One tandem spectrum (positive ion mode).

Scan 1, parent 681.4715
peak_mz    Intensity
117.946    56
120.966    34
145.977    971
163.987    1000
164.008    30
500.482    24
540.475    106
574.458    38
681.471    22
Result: Unknown. Eluted at 20.5 min.

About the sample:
Species named by the depositors: Bathymodiolus antarcticus|1684310
Acquired on: Q Exactive
Preparation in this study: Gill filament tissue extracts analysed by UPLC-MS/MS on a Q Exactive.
Material: gill filament
Project: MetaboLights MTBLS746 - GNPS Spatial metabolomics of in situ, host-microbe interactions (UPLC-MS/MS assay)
